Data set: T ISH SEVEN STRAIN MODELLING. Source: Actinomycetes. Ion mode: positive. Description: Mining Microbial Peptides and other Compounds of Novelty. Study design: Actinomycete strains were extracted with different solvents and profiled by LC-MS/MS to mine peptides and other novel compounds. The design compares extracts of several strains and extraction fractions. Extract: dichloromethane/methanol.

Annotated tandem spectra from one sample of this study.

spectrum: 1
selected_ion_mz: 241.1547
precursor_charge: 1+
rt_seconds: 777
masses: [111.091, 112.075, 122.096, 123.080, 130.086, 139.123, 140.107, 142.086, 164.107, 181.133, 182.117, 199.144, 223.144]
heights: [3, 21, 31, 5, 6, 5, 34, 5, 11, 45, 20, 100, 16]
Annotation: Ion C12H21N2O3+, likely [M+H]+ of C12H20N2O3; structure open.
Peaks:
  112.075 C6H10NO+
  122.096 C8H12N+
  123.080 C8H11O+
  130.086 C6H12NO2+
  139.123 C8H15N2+
  142.086 C7H12NO2+ (loss of C5H9NO)
  164.107 C10H14NO+ (loss of C2H7NO2)
  181.133 C10H17N2O+ (loss of C2H4O2)
  182.117 C10H16NO2+ (loss of C2H5NO)
  199.144 C10H19N2O2+ (loss of C2H2O)
  223.144 C12H19N2O2+ (loss of H2O)

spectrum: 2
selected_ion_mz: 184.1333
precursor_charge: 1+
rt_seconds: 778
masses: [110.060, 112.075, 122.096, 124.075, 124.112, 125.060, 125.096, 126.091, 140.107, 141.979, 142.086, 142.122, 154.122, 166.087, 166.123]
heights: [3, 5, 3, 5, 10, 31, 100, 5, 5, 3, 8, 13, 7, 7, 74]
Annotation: Ion C10H18NO2+, likely [M+H]+ of C10H17NO2; structure open.
Peaks:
  112.075 C6H10NO+ (loss of C4H8O)
  124.075 C7H10NO+ (loss of C3H8O)
  124.112 C8H14N+ (loss of C2H4O2)
  125.060 C7H9O2+ (loss of C3H9N)
  125.096 C8H13O+ (loss of C2H5NO)
  126.091 C7H12NO+ (loss of C3H6O)
  142.086 C7H12NO2+ (loss of C3H6)
  142.122 C8H16NO+ (loss of C2H2O)
  154.122 C9H16NO+ (loss of CH2O)
  166.123 C10H16NO+ (loss of H2O)

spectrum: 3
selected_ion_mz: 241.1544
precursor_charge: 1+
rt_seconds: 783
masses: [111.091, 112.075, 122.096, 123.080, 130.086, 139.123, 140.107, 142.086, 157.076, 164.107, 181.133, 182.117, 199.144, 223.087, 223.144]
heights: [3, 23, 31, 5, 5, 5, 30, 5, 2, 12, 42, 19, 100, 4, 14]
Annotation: Ion C12H21N2O3+, likely [M+H]+ of C12H20N2O3; structure open.
Peaks:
  112.075 C6H10NO+
  122.096 C8H12N+
  123.080 C8H11O+
  130.086 C6H12NO2+
  139.123 C8H15N2+
  142.086 C7H12NO2+ (loss of C5H9NO)
  164.107 C10H14NO+ (loss of C2H7NO2)
  181.133 C10H17N2O+ (loss of C2H4O2)
  182.117 C10H16NO2+ (loss of C2H5NO)
  199.144 C10H19N2O2+ (loss of C2H2O)
  223.144 C12H19N2O2+ (loss of H2O)

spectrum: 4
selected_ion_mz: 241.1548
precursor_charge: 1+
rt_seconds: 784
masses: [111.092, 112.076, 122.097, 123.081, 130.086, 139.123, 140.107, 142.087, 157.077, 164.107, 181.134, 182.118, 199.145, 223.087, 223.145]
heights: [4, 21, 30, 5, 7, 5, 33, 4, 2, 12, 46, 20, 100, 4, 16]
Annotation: Ion C12H21N2O3+, likely [M+H]+ of C12H20N2O3; structure open.
Peaks:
  112.076 C6H10NO+
  122.097 C8H12N+
  123.081 C8H11O+
  130.086 C6H12NO2+
  139.123 C8H15N2+
  142.087 C7H12NO2+ (loss of C5H9NO)
  164.107 C10H14NO+ (loss of C2H7NO2)
  181.134 C10H17N2O+ (loss of C2H4O2)
  182.118 C10H16NO2+ (loss of C2H5NO)
  199.145 C10H19N2O2+ (loss of C2H2O)
  223.145 C12H19N2O2+ (loss of H2O)

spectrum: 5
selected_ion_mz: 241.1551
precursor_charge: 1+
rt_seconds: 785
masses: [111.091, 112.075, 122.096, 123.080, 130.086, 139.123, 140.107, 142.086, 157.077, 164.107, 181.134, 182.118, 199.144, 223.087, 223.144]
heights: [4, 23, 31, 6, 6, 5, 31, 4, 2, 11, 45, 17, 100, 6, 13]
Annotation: Ion C12H21N2O3+, likely [M+H]+ of C12H20N2O3; structure open.
Peaks:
  112.075 C6H10NO+
  122.096 C8H12N+
  123.080 C8H11O+
  130.086 C6H12NO2+
  139.123 C8H15N2+
  142.086 C7H12NO2+ (loss of C5H9NO)
  164.107 C10H14NO+ (loss of C2H7NO2)
  181.134 C10H17N2O+ (loss of C2H4O2)
  182.118 C10H16NO2+ (loss of C2H5NO)
  199.144 C10H19N2O2+ (loss of C2H2O)
  223.144 C12H19N2O2+ (loss of H2O)

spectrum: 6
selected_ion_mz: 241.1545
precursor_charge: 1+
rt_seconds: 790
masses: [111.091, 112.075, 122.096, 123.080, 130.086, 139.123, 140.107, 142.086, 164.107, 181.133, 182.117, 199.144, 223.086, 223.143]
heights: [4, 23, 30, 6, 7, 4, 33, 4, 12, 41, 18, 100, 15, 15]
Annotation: Ion C12H21N2O3+, likely [M+H]+ of C12H20N2O3; structure open.
Peaks:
  112.075 C6H10NO+
  122.096 C8H12N+
  123.080 C8H11O+
  130.086 C6H12NO2+
  139.123 C8H15N2+
  142.086 C7H12NO2+ (loss of C5H9NO)
  164.107 C10H14NO+ (loss of C2H7NO2)
  181.133 C10H17N2O+ (loss of C2H4O2)
  182.117 C10H16NO2+ (loss of C2H5NO)
  199.144 C10H19N2O2+ (loss of C2H2O)
  223.143 C12H19N2O2+ (loss of H2O)

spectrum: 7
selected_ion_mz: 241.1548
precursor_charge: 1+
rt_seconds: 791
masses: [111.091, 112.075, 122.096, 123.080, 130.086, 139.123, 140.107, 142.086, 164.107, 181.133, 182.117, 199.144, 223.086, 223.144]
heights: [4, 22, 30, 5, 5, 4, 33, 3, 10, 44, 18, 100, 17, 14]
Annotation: Ion C12H21N2O3+, likely [M+H]+ of C12H20N2O3; structure open.
Peaks:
  112.075 C6H10NO+
  122.096 C8H12N+
  123.080 C8H11O+
  130.086 C6H12NO2+
  139.123 C8H15N2+
  164.107 C10H14NO+ (loss of C2H7NO2)
  181.133 C10H17N2O+ (loss of C2H4O2)
  182.117 C10H16NO2+ (loss of C2H5NO)
  199.144 C10H19N2O2+ (loss of C2H2O)
  223.144 C12H19N2O2+ (loss of H2O)

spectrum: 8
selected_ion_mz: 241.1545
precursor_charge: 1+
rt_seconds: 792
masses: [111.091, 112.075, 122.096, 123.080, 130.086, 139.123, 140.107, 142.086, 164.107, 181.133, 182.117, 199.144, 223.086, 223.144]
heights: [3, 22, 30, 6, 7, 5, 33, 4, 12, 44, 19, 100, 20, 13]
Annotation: Ion C12H21N2O3+, likely [M+H]+ of C12H20N2O3; structure open.
Peaks:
  112.075 C6H10NO+
  122.096 C8H12N+
  123.080 C8H11O+
  130.086 C6H12NO2+
  139.123 C8H15N2+
  164.107 C10H14NO+ (loss of C2H7NO2)
  181.133 C10H17N2O+ (loss of C2H4O2)
  182.117 C10H16NO2+ (loss of C2H5NO)
  199.144 C10H19N2O2+ (loss of C2H2O)
  223.144 C12H19N2O2+ (loss of H2O)
